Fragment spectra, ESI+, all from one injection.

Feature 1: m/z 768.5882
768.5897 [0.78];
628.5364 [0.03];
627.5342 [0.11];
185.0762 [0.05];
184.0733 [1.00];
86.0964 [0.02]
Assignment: Level 3: PC O-36:4 | C44H82NO7P | [M+H]+. RT = 1.0 min.
Assigned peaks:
- 184.0733: C5H15NO4P+
- 627.5342: C41H71O4+
- 768.5897: C44H83NO7P+ (precursor)

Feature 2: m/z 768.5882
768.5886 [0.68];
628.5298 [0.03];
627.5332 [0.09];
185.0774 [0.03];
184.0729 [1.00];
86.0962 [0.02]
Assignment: ether phosphatidylcholine; PC O-36:4; C44H82NO7P; [M+H]+. RT = 1.1 min.
Assigned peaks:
- 184.0729: C5H15NO4P+
- 627.5332: C41H71O4+
- 768.5886: C44H83NO7P+ (precursor)

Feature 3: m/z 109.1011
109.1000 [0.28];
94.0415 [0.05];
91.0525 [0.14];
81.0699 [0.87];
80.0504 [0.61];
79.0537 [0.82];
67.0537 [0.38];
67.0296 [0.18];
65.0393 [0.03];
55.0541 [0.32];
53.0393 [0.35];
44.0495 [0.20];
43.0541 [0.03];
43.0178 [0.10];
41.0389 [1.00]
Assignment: Ion formula C8H13+; adduct and structure open. Estimated probability 0.99. RT = 1.3 min.
Assigned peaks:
- 41.0389: C3H5+ (C5H8 lost)
- 53.0393: C4H5+ (C4H8 lost)
- 55.0541: C4H7+ (C4H6 lost)
- 67.0537: C5H7+ (C3H6 lost)
- 79.0537: C6H7+ (C2H6 lost)
- 81.0699: C6H9+ (C2H4 lost)
- 109.1000: C8H13+ (precursor)

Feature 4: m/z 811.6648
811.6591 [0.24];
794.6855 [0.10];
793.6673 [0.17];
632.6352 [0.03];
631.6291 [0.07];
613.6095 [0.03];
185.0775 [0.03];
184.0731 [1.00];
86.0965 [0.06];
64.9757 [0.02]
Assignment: Level 3: SM 42:3;O2 | C47H91N2O6P | [M+H]+. RT = 1.7 min.
Assigned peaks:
- 86.0965: C5H12N+
- 184.0731: C5H15NO4P+
- 811.6591: C47H92N2O6P+ (precursor)

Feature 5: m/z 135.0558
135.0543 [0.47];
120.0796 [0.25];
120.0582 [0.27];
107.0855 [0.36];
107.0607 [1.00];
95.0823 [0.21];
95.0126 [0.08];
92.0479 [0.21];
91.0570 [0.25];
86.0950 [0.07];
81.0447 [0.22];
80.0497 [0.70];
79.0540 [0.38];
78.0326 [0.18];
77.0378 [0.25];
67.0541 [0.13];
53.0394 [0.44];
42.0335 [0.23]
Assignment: Ion C7H7N2O+, likely [M+H]+ of C7H6N2O; structure open. Estimated probability 0.91. RT = 1.9 min.
Assigned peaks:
- 42.0335: C2H4N+ (C5H3NO lost)
- 53.0394: C4H5+ (C3H2N2O lost)
- 67.0541: C5H7+ (C2N2O lost)
- 77.0378: C6H5+ (CH2N2O lost)
- 78.0326: C5H4N+ (C2H3NO lost)
- 79.0540: C6H7+ (CN2O lost)
- 80.0497: C5H6N+ (C2HNO lost)
- 81.0447: C4H5N2+ (C3H2O lost)
- 107.0607: C6H7N2+ (CO lost)
- 135.0543: C7H7N2O+ (precursor)
Candidates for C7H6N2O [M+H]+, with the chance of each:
- 21% 1,2-dihydroindazol-3-one, O=c1[nH][nH]c2ccccc12
- 79% none of these

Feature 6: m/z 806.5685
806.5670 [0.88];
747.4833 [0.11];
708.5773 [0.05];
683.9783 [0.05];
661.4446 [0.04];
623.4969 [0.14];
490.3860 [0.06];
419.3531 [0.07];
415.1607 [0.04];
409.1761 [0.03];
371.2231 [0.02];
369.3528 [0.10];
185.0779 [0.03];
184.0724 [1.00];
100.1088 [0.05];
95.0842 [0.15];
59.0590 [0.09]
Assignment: Fragments are those of a phosphatidylcholine. Mass fits PC 38:6, C46H80NO8P, as [M+H]+. RT = 2.3 min.
Assigned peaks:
- 95.0842: C7H11+
- 184.0724: C5H15NO4P+
- 369.3528: C27H45+
- 419.3531: C27H47O3+
- 806.5670: C46H81NO8P+ (precursor)

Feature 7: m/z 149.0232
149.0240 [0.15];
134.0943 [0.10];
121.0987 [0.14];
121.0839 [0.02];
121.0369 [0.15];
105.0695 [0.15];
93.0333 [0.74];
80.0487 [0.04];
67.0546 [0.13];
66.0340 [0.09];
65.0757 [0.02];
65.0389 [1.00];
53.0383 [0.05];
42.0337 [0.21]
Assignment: Ion formula C8H5O3+; adduct and structure open. Estimated probability 1.00. RT = 2.5 min.
Assigned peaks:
- 65.0389: C5H5+ (C3O3 lost)
- 93.0333: C6H5O+ (C2O2 lost)
- 149.0240: C8H5O3+ (precursor)

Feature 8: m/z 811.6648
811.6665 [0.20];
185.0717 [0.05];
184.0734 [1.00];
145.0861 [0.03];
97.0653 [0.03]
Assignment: SM 42:3;O2, C47H91N2O6P, [M+H]+; sphingomyelin by its class-specific fragments. RT = 2.5 min.
Assigned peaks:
- 184.0734: C5H15NO4P+
- 811.6665: C47H92N2O6P+ (precursor)

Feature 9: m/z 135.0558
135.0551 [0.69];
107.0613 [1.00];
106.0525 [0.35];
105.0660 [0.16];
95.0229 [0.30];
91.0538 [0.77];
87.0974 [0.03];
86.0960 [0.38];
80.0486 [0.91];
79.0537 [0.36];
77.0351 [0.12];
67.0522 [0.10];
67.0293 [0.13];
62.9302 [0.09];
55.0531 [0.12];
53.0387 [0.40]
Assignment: Ion formula C7H7N2O+; adduct and structure open. Estimated probability 1.00. RT = 3.1 min.
Assigned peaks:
- 53.0387: C4H5+ (C3H2N2O lost)
- 67.0293: C3H3N2+ (C4H4O lost)
- 79.0537: C6H7+ (CN2O lost)
- 80.0486: C5H6N+ (C2HNO lost)
- 95.0229: C4H3N2O+ (C3H4 lost)
- 106.0525: C6H6N2+•
- 107.0613: C6H7N2+ (CO lost)
- 135.0551: C7H7N2O+ (precursor)

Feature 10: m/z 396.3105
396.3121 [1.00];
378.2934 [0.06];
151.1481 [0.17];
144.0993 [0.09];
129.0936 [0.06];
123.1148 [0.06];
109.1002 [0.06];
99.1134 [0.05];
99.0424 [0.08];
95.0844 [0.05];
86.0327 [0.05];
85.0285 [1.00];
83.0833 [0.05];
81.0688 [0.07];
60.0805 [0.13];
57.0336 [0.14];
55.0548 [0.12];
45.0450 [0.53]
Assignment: Ion formula C23H42NO4+; adduct and structure open. Class: Fatty Acyls. Estimated probability 0.98. RT = 3.2 min.
Assigned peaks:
- 55.0548: C4H7+
- 57.0336: C3H5O+
- 60.0805: C3H10N+
- 81.0688: C6H9+
- 85.0285: C4H5O2+
- 95.0844: C7H11+
- 109.1002: C8H13+
- 151.1481: C11H19+
- 396.3121: C23H42NO4+ (precursor)

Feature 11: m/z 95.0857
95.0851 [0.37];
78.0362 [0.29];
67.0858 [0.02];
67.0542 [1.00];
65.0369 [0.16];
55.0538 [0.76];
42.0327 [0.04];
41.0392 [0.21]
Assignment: Ion formula C7H11+; adduct and structure open. Estimated probability 1.00. RT = 3.2 min.
Assigned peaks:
- 41.0392: C3H5+ (C4H6 lost)
- 55.0538: C4H7+ (C3H4 lost)
- 67.0542: C5H7+ (C2H4 lost)
- 95.0851: C7H11+ (precursor)

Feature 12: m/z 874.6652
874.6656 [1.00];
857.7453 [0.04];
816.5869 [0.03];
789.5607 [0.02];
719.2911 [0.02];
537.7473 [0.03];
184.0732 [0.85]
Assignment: ether phosphatidylcholine; PC O-44:7; C52H92NO7P; [M+H]+. RT = 3.3 min.
Assigned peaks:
- 184.0732: C5H15NO4P+
- 874.6656: C52H93NO7P+ (precursor)

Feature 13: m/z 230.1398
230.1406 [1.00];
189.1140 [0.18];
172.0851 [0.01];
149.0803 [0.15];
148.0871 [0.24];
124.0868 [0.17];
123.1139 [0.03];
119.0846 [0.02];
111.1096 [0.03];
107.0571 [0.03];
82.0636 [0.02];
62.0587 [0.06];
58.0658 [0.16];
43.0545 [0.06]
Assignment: Ion formula C12H16N5+; adduct and structure open. Class: Diazines. Estimated probability 1.00. RT = 3.5 min.
Assigned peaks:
- 43.0545: C3H7+
- 58.0658: C3H8N+
- 119.0846: C9H11+
- 124.0868: C6H10N3+
- 148.0871: C8H10N3+ (C4H6N2 lost)
- 189.1140: C10H13N4+ (C2H3N lost)
- 230.1406: C12H16N5+ (precursor)

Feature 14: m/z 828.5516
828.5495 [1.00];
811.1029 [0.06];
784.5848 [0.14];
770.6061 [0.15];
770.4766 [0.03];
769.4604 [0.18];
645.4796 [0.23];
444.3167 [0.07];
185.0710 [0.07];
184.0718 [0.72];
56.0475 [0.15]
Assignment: Lipid: PC 40:9 (C48H78NO8P, [M+H]+). RT = 3.7 min.
Assigned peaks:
- 184.0718: C5H15NO4P+
- 828.5495: C48H79NO8P+ (precursor)

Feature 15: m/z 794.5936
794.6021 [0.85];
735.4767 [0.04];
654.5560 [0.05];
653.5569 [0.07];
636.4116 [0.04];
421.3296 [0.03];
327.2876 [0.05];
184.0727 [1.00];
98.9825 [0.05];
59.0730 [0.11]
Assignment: Unknown. RT = 3.9 min

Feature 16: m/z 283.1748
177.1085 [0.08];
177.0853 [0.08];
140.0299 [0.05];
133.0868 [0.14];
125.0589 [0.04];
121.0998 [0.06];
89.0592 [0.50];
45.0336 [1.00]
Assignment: [M+H]+ of C12H26O7: Hexaethylene glycol, OCCOCCOCCOCCOCCOCCO, or an isomer much like it. Class: Organooxygen compounds. Estimated probability 0.94. RT = 4.1 min.
Assigned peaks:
- 45.0336: C2H5O+
- 89.0592: C4H9O2+
- 121.0998: C9H13+
- 133.0868: C6H13O3+
Candidates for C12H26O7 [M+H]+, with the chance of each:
- 48% Hexaethylene glycol, OCCOCCOCCOCCOCCOCCO
- 52% none of these

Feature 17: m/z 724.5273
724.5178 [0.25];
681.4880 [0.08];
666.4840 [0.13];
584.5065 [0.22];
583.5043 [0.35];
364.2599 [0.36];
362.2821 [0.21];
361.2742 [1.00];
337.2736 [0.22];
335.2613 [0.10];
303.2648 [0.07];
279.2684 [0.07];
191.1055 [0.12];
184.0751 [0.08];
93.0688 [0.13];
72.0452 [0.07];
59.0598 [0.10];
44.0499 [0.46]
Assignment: Ion formula C41H75NO7P+; adduct and structure open. Class: Glycerophospholipids. Estimated probability 0.99. RT = 4.1 min.
Assigned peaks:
- 44.0499: C2H6N+
- 72.0452: C3H6NO+
- 93.0688: C7H9+
- 184.0751: C12H10NO+
- 191.1055: C12H15O2+
- 279.2684: C19H35O+
- 335.2613: C24H33N+•
- 337.2736: C21H37O3+
- 361.2742: C23H37O3+
- 364.2599: C18H39NO4P+
- 583.5043: C39H67O3+
- 666.4840: C38H69NO6P+ (C3H6O lost)
- 681.4880: C39H70O7P+ (C2H5N lost)

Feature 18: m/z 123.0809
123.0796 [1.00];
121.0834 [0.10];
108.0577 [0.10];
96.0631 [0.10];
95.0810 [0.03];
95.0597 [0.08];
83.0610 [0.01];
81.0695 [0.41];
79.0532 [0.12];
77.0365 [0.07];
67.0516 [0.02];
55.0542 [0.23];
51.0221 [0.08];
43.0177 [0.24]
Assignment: Ion C8H11O+, likely [M+H]+ of C8H10O; structure open. Estimated probability 0.91. RT = 4.5 min.
Assigned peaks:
- 43.0177: C2H3O+ (C6H8 lost)
- 51.0221: C4H3+ (C4H8O lost)
- 55.0542: C4H7+ (C4H4O lost)
- 79.0532: C6H7+ (C2H4O lost)
- 81.0695: C6H9+ (C2H2O lost)
- 108.0577: C7H8O+•
- 123.0796: C8H11O+ (precursor)

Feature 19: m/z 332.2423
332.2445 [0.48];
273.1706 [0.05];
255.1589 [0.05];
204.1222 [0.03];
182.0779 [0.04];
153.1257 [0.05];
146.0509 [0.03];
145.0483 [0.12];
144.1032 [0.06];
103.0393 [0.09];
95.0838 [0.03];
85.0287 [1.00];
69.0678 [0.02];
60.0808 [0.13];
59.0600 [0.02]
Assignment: Level 3: CAR 10:0;O | C17H33NO5 | [M+H]+. RT = 5.6 min.
Assigned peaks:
- 60.0808: C3H10N+
- 85.0287: C4H5O2+
- 103.0393: C4H7O3+
- 145.0483: C6H9O4+
- 255.1589: C14H23O4+ (C3H11NO lost)
- 273.1706: C14H25O5+ (C3H9N lost)
- 332.2445: C17H34NO5+ (precursor)

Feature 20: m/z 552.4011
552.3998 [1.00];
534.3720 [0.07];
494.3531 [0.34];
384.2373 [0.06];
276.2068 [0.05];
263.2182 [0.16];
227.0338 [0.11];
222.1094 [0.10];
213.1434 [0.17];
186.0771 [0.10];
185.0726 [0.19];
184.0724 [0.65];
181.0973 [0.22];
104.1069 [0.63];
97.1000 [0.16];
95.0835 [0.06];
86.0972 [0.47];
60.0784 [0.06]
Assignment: Level 3: LPC 20:0 | C28H58NO7P | [M+H]+. RT = 5.6 min.
Assigned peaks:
- 86.0972: C5H12N+
- 97.1000: C7H13+
- 104.1069: C5H14NO+
- 181.0973: C7H18O3P+
- 184.0724: C5H15NO4P+
- 552.3998: C28H59NO7P+ (precursor)

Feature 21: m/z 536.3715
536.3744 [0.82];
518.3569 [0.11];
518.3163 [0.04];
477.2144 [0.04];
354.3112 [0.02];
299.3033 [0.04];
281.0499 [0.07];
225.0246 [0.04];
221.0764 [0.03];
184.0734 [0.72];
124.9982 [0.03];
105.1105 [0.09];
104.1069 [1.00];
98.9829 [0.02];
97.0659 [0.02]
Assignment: lysophosphatidylcholine; LPC 19:1; C27H54NO7P; [M+H]+. RT = 5.9 min.
Assigned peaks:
- 104.1069: C5H14NO+
- 184.0734: C5H15NO4P+
- 518.3569: C27H53NO6P+ (H2O lost)
- 536.3744: C27H55NO7P+ (precursor)

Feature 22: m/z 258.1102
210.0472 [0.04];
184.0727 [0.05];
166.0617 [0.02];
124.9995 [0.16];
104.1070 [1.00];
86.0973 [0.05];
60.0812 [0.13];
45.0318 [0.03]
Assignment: C8H20NO6P, seen as [M+H]+. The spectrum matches Glycero-3-phosphocholine, C(C[N+](C)(C)C)OP(=O)([O-])OCC(O)CO (MSI level 2). Class: Lipids and lipid-like molecules > Glycerophospholipids. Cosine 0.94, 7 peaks. RT = 6.0 min.
Assigned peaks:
- 60.0812: C3H10N+
- 86.0973: C5H12N+
- 104.1070: C5H14NO+
- 124.9995: C2H6O4P+
- 166.0617: C5H13NO3P+ (C3H8O3 lost)
- 184.0727: C5H15NO4P+ (C3H6O2 lost)

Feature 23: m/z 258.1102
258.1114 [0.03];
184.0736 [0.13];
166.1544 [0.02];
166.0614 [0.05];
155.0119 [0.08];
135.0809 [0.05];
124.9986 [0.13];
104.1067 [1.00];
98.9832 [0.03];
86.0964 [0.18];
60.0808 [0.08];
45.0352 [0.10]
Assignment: Glycero-3-phosphocholine, C8H20NO6P, [M+H]+, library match (level 2). SMILES C[N+](C)(C)CCOP(=O)([O-])OCC(O)CO. Compound class: Glycerophospholipids. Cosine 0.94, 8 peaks. RT = 6.0 min.
Assigned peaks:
- 60.0808: C3H10N+
- 86.0964: C5H12N+
- 98.9832: H4O4P+
- 104.1067: C5H14NO+
- 124.9986: C2H6O4P+
- 166.0614: C5H13NO3P+ (C3H8O3 lost)
- 184.0736: C5H15NO4P+ (C3H6O2 lost)
- 258.1114: C8H21NO6P+ (precursor)

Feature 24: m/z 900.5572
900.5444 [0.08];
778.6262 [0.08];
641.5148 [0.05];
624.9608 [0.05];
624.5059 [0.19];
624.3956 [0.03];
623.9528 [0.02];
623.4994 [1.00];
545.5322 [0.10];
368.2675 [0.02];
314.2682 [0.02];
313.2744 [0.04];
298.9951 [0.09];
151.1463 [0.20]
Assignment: Level 3: PI 38:6 | C47H79O13P | [M+NH4]+. RT = 6.9 min.
Assigned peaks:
- 313.2744: C19H37O3+
- 545.5322: C37H69O2+
- 624.5059: C33H70NO9+

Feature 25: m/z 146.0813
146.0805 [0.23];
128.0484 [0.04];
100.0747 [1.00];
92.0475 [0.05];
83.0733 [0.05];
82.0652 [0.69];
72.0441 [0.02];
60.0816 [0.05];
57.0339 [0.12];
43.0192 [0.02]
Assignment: Ion C6H12NO3+, likely [M+H]+ of C6H11NO3; structure open. Class: Carboxylic acids and derivatives. Estimated probability 0.97. RT = 9.4 min.
Assigned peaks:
- 57.0339: C3H5O+ (C3H7NO2 lost)
- 60.0816: C3H10N+ (C3H2O3 lost)
- 82.0652: C5H8N+ (CH2O2 + H2O lost)
- 100.0747: C5H10NO+ (CH2O2 lost)
- 146.0805: C6H12NO3+ (precursor)
Candidates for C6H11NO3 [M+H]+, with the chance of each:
- 30% CN1CC(O)CC1C(=O)O
- 9% O=C(O)C1CCC(O)CN1
- 61% none of these

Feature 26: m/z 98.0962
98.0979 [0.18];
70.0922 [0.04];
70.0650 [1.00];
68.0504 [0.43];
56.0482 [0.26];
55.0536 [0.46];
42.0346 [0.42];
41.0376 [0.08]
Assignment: Ion formula C6H12N+; adduct and structure open. Estimated probability 1.00. RT = 13.2 min.
Assigned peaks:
- 41.0376: C3H5+ (C3H7N lost)
- 42.0346: C2H4N+ (C4H8 lost)
- 55.0536: C4H7+ (C2H5N lost)
- 56.0482: C3H6N+ (C3H6 lost)
- 68.0504: C4H6N+ (C2H6 lost)
- 70.0650: C4H8N+ (C2H4 lost)
Candidates, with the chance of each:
- 10% 1-methylpiperidin-3-ol, CN1CCCC(O)C1 as [M+H-H2O]+
- 5% 1-methyl-1-azoniabicyclo[3.1.0]hexane, C[N+]12CCCC1C2 as [M]+
- 3% 1-ethyl-3,4-dihydro-2H-pyrrol-1-ium, CC[N+]1=CCCC1 as [M]+
- 82% none of these

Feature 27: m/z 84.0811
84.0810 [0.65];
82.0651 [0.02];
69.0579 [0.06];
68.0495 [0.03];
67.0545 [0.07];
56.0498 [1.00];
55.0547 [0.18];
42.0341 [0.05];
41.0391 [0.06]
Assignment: Ion formula C5H10N+; adduct and structure open. Estimated probability 1.00. RT = 13.6 min.
Assigned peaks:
- 41.0391: C3H5+ (C2H5N lost)
- 42.0341: C2H4N+ (C3H6 lost)
- 55.0547: C4H7+ (CH3N lost)
- 56.0498: C3H6N+ (C2H4 lost)
- 67.0545: C5H7+ (NH3 lost)
- 84.0810: C5H10N+ (precursor)

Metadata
Sample origin: Homo sapiens
MS platform: 6545 Q-TOF LC/MS
Sample: dose: 2 uL injection
Project: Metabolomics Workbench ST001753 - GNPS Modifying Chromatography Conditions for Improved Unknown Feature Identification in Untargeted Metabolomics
